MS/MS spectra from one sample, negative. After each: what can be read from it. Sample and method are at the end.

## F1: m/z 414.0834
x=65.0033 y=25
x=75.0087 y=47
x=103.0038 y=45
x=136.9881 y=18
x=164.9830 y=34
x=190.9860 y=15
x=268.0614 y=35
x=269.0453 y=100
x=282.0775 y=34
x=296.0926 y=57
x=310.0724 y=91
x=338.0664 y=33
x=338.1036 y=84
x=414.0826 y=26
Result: Ion formula probably C20H16NO9-. Collision energy 27.5.
Fragment ions: 414.0826 = C20H16NO9- (precursor) | 338.0664 = C18H12NO6- (loss of C2H4O3) | 310.0724 = C17H12NO5- | 296.0926 = C17H14NO4- | 282.0775 = C16H12NO4- | 269.0453 = C15H9O5- | 268.0614 = C15H10NO4- | 103.0038 = C3H3O4- | 75.0087 = C2H3O3- | 65.0033 = C4HO-

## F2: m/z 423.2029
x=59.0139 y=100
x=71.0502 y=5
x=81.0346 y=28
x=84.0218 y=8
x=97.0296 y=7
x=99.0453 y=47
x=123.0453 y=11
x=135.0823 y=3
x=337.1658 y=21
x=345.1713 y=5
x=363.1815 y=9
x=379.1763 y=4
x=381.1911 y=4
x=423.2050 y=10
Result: Likely formula C22H32O8 ([M-H]-, ion C22H31O8-). Collision energy 27.5.
Fragment ions: 423.2050 = C22H31O8- (precursor) | 379.1763 = C20H27O7- (loss of C2H4O) | 363.1815 = C20H27O6- (loss of C2H4O2) | 345.1713 = C20H25O5- (loss of C2H6O3) | 337.1658 = C18H25O6- (loss of C4H6O2) | 123.0453 = C7H7O2- | 99.0453 = C5H7O2- | 97.0296 = C5H5O2- | 81.0346 = C5H5O- | 71.0502 = C4H7O- | 59.0139 = C2H3O2-
Structure candidates for C22H32O8 [M-H]-, most likely first: CC(=O)OC1CC(C)C(C)(C2CC3CC(O)OC3O2)C2CC3CC4(CO4)C12C(O)O3: 15% | other: 85%

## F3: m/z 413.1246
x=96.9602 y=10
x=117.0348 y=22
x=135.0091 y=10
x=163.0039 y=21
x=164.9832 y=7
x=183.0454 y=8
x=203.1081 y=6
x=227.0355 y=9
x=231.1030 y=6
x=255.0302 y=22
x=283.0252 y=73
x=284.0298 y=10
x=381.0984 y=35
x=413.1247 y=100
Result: Ion formula C22H21O8-; adduct and structure open. Collision energy 27.5.
Fragment ions: 413.1247 = C22H21O8- (precursor) | 381.0984 = C21H17O7- (loss of CH4O) | 231.1030 = C14H15O3- | 227.0355 = C13H7O4- | 203.1081 = C13H15O2- | 183.0454 = C12H7O2- | 117.0348 = C8H5O-

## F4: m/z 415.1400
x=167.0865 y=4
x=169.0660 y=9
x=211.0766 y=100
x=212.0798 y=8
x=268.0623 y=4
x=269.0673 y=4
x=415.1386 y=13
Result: Ion formula C22H23O8-; adduct and structure open. Likely class: Stilbenes. Collision energy 27.5.
Fragment ions: 415.1386 = C22H23O8- (precursor) | 211.0766 = C14H11O2- | 169.0660 = C12H9O- | 167.0865 = C13H11-

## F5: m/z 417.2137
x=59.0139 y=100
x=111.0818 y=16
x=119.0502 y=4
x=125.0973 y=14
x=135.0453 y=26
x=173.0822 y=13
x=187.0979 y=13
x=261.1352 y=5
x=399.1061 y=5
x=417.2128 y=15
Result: Ion formula C20H33O9-; adduct and structure open. Collision energy 27.5.
Fragment ions: 417.2128 = C20H33O9- (precursor) | 261.1352 = C12H21O6- | 187.0979 = C9H15O4- | 173.0822 = C8H13O4- | 135.0453 = C8H7O2- | 125.0973 = C8H13O- | 119.0502 = C8H7O- | 111.0818 = C7H11O- | 59.0139 = C2H3O2-

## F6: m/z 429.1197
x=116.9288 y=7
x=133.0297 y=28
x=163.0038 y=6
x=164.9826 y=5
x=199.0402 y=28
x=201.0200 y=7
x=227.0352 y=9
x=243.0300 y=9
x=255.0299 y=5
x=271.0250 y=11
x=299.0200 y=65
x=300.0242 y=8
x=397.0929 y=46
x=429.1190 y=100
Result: Likely formula C22H22O9 ([M-H]-, ion C22H21O9-). Collision energy 27.5.
Fragment ions: 429.1190 = C22H21O9- (precursor) | 397.0929 = C21H17O8- (loss of CH4O) | 243.0300 = C13H7O5- | 227.0352 = C13H7O4- | 199.0402 = C12H7O3- | 133.0297 = C8H5O2-

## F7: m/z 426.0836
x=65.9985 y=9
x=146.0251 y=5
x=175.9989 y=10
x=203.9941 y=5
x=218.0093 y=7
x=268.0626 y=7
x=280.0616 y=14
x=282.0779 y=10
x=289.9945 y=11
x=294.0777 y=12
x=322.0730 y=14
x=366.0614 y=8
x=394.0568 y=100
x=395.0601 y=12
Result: Likely formula C21H17NO9 ([M-H]-, ion C21H16NO9-). Collision energy 27.5.
Fragment ions: 394.0568 = C20H12NO8- (loss of CH4O) | 366.0614 = C19H12NO7- (loss of C2H4O2) | 322.0730 = C18H12NO5- | 294.0777 = C17H12NO4- | 282.0779 = C16H12NO4- | 280.0616 = C16H10NO4- | 268.0626 = C15H10NO4- | 65.9985 = C3NO-

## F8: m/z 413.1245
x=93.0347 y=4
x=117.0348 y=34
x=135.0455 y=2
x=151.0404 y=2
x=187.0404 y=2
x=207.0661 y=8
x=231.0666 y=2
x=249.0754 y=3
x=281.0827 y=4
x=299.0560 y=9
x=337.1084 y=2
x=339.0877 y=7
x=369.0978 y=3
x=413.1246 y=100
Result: Ion formula C22H21O8-; adduct and structure open. Collision energy 27.5.
Fragment ions: 413.1246 = C22H21O8- (precursor) | 369.0978 = C20H17O7- (loss of C2H4O) | 339.0877 = C19H15O6- (loss of C3H6O2) | 337.1084 = C20H17O5- (loss of C2H4O3) | 299.0560 = C16H11O6- | 281.0827 = C17H13O4- | 231.0666 = C13H11O4- | 207.0661 = C11H11O4- | 187.0404 = C11H7O3- | 151.0404 = C8H7O3- | 135.0455 = C8H7O2- | 117.0348 = C8H5O- | 93.0347 = C6H5O-

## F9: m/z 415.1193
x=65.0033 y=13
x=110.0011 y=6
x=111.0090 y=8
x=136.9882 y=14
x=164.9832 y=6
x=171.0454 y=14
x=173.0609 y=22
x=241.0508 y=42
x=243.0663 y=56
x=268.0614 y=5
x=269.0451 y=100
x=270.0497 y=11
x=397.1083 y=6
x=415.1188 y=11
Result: Ion formula C25H19O6-; adduct and structure open. Collision energy 27.5.
Fragment ions: 415.1188 = C25H19O6- (precursor) | 397.1083 = C25H17O5- (loss of H2O) | 269.0451 = C15H9O5- | 243.0663 = C14H11O4- | 241.0508 = C14H9O4- | 173.0609 = C11H9O2- | 171.0454 = C11H7O2- | 111.0090 = C5H3O3- | 65.0033 = C4HO-

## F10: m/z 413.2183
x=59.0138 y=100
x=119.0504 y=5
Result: Not annotated. Collision energy 27.5.

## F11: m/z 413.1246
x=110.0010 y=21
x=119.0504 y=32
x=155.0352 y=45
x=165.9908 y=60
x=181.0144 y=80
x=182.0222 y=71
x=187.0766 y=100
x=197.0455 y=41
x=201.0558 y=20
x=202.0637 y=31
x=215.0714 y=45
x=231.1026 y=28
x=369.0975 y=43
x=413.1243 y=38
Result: Ion formula C22H21O8-; adduct and structure open. Collision energy 27.5.
Fragment ions: 413.1243 = C22H21O8- (precursor) | 369.0975 = C20H17O7- (loss of C2H4O) | 231.1026 = C14H15O3- | 215.0714 = C13H11O3- | 202.0637 = C12H10O3-• | 201.0558 = C12H9O3- | 197.0455 = C9H9O5- | 187.0766 = C12H11O2- | 182.0222 = C8H6O5-• | 181.0144 = C8H5O5- | 155.0352 = C7H7O4- | 119.0504 = C8H7O-

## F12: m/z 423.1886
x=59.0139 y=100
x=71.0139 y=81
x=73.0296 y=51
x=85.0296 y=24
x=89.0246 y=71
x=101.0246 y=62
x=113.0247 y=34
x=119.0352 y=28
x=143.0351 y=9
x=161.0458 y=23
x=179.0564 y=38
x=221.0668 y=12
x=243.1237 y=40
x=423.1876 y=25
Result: Ion formula C18H31O11-; adduct and structure open. Collision energy 27.5.
Fragment ions: 423.1876 = C18H31O11- (precursor) | 243.1237 = C12H19O5- | 221.0668 = C8H13O7- | 179.0564 = C6H11O6- | 161.0458 = C6H9O5- | 143.0351 = C6H7O4- | 119.0352 = C4H7O4- | 113.0247 = C5H5O3- | 101.0246 = C4H5O3- | 89.0246 = C3H5O3- | 85.0296 = C4H5O2- | 73.0296 = C3H5O2- | 71.0139 = C3H3O2- | 59.0139 = C2H3O2-

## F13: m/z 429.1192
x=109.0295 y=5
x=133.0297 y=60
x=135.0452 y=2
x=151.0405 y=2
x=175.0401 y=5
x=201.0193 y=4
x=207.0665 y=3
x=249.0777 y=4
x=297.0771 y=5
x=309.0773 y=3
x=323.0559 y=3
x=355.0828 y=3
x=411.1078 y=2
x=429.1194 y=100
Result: Likely formula C22H22O9 ([M-H]-, ion C22H21O9-). Collision energy 27.5.
Fragment ions: 429.1194 = C22H21O9- (precursor) | 355.0828 = C19H15O7- (loss of C3H6O2) | 323.0559 = C18H11O6- | 309.0773 = C18H13O5- | 297.0771 = C17H13O5- | 249.0777 = C13H13O5- | 207.0665 = C11H11O4- | 175.0401 = C10H7O3- | 133.0297 = C8H5O2- | 109.0295 = C6H5O2-

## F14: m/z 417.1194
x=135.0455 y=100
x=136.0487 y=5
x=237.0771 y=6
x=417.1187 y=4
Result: Ion formula C21H21O9-; adduct and structure open. Collision energy 27.5.
Fragment ions: 417.1187 = C21H21O9- (precursor) | 237.0771 = C12H13O5- | 135.0455 = C8H7O2-

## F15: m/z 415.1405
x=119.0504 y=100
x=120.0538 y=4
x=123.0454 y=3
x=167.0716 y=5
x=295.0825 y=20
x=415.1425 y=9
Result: Ion formula C22H23O8-; adduct and structure open. Collision energy 27.5.
Fragment ions: 415.1425 = C22H23O8- (precursor) | 295.0825 = C14H15O7- | 167.0716 = C9H11O3- | 119.0504 = C8H7O-

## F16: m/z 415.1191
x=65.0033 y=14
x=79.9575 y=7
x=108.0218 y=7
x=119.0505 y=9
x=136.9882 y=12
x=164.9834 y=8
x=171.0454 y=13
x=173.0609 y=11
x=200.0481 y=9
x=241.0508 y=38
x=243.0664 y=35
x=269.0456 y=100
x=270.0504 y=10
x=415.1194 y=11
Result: Likely formula C25H20O6 ([M-H]-, ion C25H19O6-). Collision energy 27.5.
Fragment ions: 415.1194 = C25H19O6- (precursor) | 269.0456 = C15H9O5- | 243.0664 = C14H11O4- | 241.0508 = C14H9O4- | 173.0609 = C11H9O2- | 171.0454 = C11H7O2- | 119.0505 = C8H7O- | 65.0033 = C4HO-

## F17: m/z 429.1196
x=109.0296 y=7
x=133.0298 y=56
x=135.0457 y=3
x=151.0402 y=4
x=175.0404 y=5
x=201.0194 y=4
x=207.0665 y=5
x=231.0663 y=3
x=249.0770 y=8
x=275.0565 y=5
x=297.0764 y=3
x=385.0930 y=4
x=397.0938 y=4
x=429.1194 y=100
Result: Likely formula C22H22O9 ([M-H]-, ion C22H21O9-). Collision energy 27.5.
Fragment ions: 429.1194 = C22H21O9- (precursor) | 397.0938 = C21H17O8- (loss of CH4O) | 385.0930 = C20H17O8- (loss of C2H4O) | 297.0764 = C17H13O5- | 275.0565 = C14H11O6- | 249.0770 = C13H13O5- | 231.0663 = C13H11O4- | 207.0665 = C11H11O4- | 175.0404 = C10H7O3- | 151.0402 = C8H7O3- | 135.0457 = C8H7O2- | 133.0298 = C8H5O2- | 109.0296 = C6H5O2-

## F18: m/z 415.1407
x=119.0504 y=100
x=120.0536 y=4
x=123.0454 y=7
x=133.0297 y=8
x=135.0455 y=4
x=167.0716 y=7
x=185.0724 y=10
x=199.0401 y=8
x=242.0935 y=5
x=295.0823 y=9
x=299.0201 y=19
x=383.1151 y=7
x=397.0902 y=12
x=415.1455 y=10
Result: Ion formula C22H23O8-; adduct and structure open. Collision energy 27.5.
Fragment ions: 383.1151 = C21H19O7- (loss of CH4O) | 295.0823 = C14H15O7- | 199.0401 = C12H7O3- | 167.0716 = C9H11O3- | 135.0455 = C8H7O2- | 133.0297 = C8H5O2- | 123.0454 = C7H7O2- | 119.0504 = C8H7O-

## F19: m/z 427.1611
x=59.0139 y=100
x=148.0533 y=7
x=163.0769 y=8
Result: Ion formula C20H27O10-; adduct and structure open. Collision energy 27.5.
Fragment ions: 163.0769 = C10H11O2- | 59.0139 = C2H3O2-

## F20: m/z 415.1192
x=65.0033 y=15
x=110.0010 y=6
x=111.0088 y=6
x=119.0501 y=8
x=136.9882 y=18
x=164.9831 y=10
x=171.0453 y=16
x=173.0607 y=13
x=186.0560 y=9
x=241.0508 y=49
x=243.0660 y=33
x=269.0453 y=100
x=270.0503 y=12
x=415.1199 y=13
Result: Likely formula C25H20O6 ([M-H]-, ion C25H19O6-). Collision energy 27.5.
Fragment ions: 415.1199 = C25H19O6- (precursor) | 269.0453 = C15H9O5- | 243.0660 = C14H11O4- | 241.0508 = C14H9O4- | 173.0607 = C11H9O2- | 171.0453 = C11H7O2- | 119.0501 = C8H7O- | 111.0088 = C5H3O3- | 65.0033 = C4HO-

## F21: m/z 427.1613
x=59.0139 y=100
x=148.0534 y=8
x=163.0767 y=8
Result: Ion formula C20H27O10-; adduct and structure open. Collision energy 27.5.
Fragment ions: 163.0767 = C10H11O2- | 59.0139 = C2H3O2-

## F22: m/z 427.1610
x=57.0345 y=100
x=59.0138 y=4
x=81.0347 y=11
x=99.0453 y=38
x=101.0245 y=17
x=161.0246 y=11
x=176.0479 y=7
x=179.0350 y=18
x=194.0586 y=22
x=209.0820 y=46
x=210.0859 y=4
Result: Likely formula C20H28O10 ([M-H]-, ion C20H27O10-). Collision energy 27.5.
Fragment ions: 209.0820 = C11H13O4- | 194.0586 = C10H10O4-• | 179.0350 = C9H7O4- | 161.0246 = C9H5O3- | 101.0245 = C4H5O3- | 99.0453 = C5H7O2- | 81.0347 = C5H5O- | 57.0345 = C3H5O-

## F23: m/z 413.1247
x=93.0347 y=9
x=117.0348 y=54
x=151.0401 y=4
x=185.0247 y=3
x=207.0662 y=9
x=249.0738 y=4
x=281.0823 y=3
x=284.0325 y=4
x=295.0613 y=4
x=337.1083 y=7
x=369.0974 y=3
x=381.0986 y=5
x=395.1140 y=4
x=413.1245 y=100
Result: Ion formula C22H21O8-; adduct and structure open. Collision energy 27.5.
Fragment ions: 413.1245 = C22H21O8- (precursor) | 395.1140 = C22H19O7- (loss of H2O) | 381.0986 = C21H17O7- (loss of CH4O) | 369.0974 = C20H17O7- (loss of C2H4O) | 337.1083 = C20H17O5- (loss of C2H4O3) | 295.0613 = C17H11O5- | 281.0823 = C17H13O4- | 207.0662 = C11H11O4- | 151.0401 = C8H7O3- | 117.0348 = C8H5O- | 93.0347 = C6H5O-

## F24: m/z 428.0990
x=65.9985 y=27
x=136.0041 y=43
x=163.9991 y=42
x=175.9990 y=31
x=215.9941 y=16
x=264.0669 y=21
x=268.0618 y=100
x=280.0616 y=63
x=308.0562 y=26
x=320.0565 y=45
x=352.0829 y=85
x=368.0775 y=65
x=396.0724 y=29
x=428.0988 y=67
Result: Ion formula C21H18NO9-; adduct and structure open. Collision energy 27.5.
Fragment ions: 428.0988 = C21H18NO9- (precursor) | 396.0724 = C20H14NO8- (loss of CH4O) | 368.0775 = C19H14NO7- (loss of C2H4O2) | 352.0829 = C19H14NO6- (loss of C2H4O3) | 320.0565 = C18H10NO5- | 308.0562 = C17H10NO5- | 280.0616 = C16H10NO4- | 268.0618 = C15H10NO4- | 264.0669 = C16H10NO3- | 65.9985 = C3NO-

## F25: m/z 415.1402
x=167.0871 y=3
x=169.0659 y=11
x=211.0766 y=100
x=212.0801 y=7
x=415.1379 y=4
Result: Ion formula C22H23O8-; adduct and structure open. Likely class: Stilbenes. Collision energy 27.5.
Fragment ions: 415.1379 = C22H23O8- (precursor) | 211.0766 = C14H11O2- | 169.0659 = C12H9O-

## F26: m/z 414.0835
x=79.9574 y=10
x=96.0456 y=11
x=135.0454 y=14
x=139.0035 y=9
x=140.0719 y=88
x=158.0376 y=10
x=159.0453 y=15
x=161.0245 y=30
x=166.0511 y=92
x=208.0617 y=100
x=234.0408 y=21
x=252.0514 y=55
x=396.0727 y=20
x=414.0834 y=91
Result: Likely formula C20H17NO9 ([M-H]-, ion C20H16NO9-). Collision energy 27.5.
Fragment ions: 414.0834 = C20H16NO9- (precursor) | 396.0727 = C20H14NO8- (loss of H2O) | 252.0514 = C11H10NO6- | 234.0408 = C11H8NO5- | 208.0617 = C10H10NO4- | 166.0511 = C8H8NO3- | 161.0245 = C9H5O3- | 159.0453 = C10H7O2- | 135.0454 = C8H7O2- | 96.0456 = C5H6NO-

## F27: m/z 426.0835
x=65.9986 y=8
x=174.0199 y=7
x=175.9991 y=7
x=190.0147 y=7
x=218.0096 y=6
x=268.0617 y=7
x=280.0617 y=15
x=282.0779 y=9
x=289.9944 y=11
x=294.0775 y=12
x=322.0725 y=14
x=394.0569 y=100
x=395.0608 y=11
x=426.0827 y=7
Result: Likely formula C21H17NO9 ([M-H]-, ion C21H16NO9-). Collision energy 27.5.
Fragment ions: 426.0827 = C21H16NO9- (precursor) | 394.0569 = C20H12NO8- (loss of CH4O) | 322.0725 = C18H12NO5- | 294.0775 = C17H12NO4- | 282.0779 = C16H12NO4- | 280.0617 = C16H10NO4- | 268.0617 = C15H10NO4- | 65.9986 = C3NO-

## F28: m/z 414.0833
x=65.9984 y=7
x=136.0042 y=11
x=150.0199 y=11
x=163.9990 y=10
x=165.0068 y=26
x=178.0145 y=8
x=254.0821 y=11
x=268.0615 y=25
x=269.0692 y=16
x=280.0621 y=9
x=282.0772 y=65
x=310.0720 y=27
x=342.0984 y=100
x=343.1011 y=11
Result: Likely formula C20H17NO9 ([M-H]-, ion C20H16NO9-). Collision energy 27.5.
Fragment ions: 342.0984 = C18H16NO6- (loss of C2O3) | 310.0720 = C17H12NO5- | 282.0772 = C16H12NO4- | 280.0621 = C16H10NO4- | 269.0692 = C15H11NO4-• | 268.0615 = C15H10NO4- | 254.0821 = C15H12NO3- | 150.0199 = C7H4NO3- | 65.9984 = C3NO-

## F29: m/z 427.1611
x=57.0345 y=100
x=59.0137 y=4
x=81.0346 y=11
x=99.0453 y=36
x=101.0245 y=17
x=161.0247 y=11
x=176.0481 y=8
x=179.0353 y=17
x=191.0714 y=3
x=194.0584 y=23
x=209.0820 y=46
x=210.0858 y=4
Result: Likely formula C20H28O10 ([M-H]-, ion C20H27O10-). Collision energy 27.5.
Fragment ions: 209.0820 = C11H13O4- | 194.0584 = C10H10O4-• | 179.0353 = C9H7O4- | 161.0247 = C9H5O3- | 101.0245 = C4H5O3- | 99.0453 = C5H7O2- | 81.0346 = C5H5O- | 57.0345 = C3H5O-

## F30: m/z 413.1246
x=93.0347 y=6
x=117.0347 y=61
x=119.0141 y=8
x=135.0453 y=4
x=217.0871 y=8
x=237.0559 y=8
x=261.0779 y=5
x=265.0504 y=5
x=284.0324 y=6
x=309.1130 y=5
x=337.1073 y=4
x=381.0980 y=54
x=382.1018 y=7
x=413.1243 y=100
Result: Ion formula C22H21O8-; adduct and structure open. Collision energy 27.5.
Fragment ions: 413.1243 = C22H21O8- (precursor) | 381.0980 = C21H17O7- (loss of CH4O) | 309.1130 = C19H17O4- | 284.0324 = C15H8O6-• | 265.0504 = C16H9O4- | 261.0779 = C14H13O5- | 237.0559 = C15H9O3- | 217.0871 = C13H13O3- | 135.0453 = C8H7O2- | 117.0347 = C8H5O- | 93.0347 = C6H5O-

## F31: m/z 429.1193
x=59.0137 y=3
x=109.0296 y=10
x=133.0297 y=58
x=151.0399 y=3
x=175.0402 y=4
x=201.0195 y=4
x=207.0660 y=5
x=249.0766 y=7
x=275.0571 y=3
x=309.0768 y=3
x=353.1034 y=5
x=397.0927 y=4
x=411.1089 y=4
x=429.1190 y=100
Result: Likely formula C22H22O9 ([M-H]-, ion C22H21O9-). Collision energy 27.5.
Fragment ions: 429.1190 = C22H21O9- (precursor) | 411.1089 = C22H19O8- (loss of H2O) | 397.0927 = C21H17O8- (loss of CH4O) | 353.1034 = C20H17O6- (loss of C2H4O3) | 309.0768 = C18H13O5- | 275.0571 = C14H11O6- | 249.0766 = C13H13O5- | 207.0660 = C11H11O4- | 175.0402 = C10H7O3- | 151.0399 = C8H7O3- | 133.0297 = C8H5O2- | 109.0296 = C6H5O2- | 59.0137 = C2H3O2-

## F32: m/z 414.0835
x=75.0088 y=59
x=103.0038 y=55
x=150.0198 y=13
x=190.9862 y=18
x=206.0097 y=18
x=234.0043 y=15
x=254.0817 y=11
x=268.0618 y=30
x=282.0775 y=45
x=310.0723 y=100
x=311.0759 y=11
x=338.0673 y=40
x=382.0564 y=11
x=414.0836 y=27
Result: Ion formula C20H16NO9-; adduct and structure open. Collision energy 27.5.
Fragment ions: 414.0836 = C20H16NO9- (precursor) | 382.0564 = C19H12NO8- (loss of CH4O) | 338.0673 = C18H12NO6- (loss of C2H4O3) | 310.0723 = C17H12NO5- | 282.0775 = C16H12NO4- | 268.0618 = C15H10NO4- | 254.0817 = C15H12NO3- | 150.0198 = C7H4NO3- | 103.0038 = C3H3O4- | 75.0088 = C2H3O3-

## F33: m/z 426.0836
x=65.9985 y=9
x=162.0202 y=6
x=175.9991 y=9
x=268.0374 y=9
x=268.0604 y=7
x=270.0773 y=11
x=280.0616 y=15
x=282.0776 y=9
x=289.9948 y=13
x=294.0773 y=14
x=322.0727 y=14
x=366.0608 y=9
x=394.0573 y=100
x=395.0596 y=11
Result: Likely formula C21H17NO9 ([M-H]-, ion C21H16NO9-). Collision energy 27.5.
Fragment ions: 394.0573 = C20H12NO8- (loss of CH4O) | 322.0727 = C18H12NO5- | 294.0773 = C17H12NO4- | 282.0776 = C16H12NO4- | 280.0616 = C16H10NO4- | 270.0773 = C15H12NO4- | 65.9985 = C3NO-

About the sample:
Study organism: Scutellaria barbata
Acquired on: Q Exactive
Study: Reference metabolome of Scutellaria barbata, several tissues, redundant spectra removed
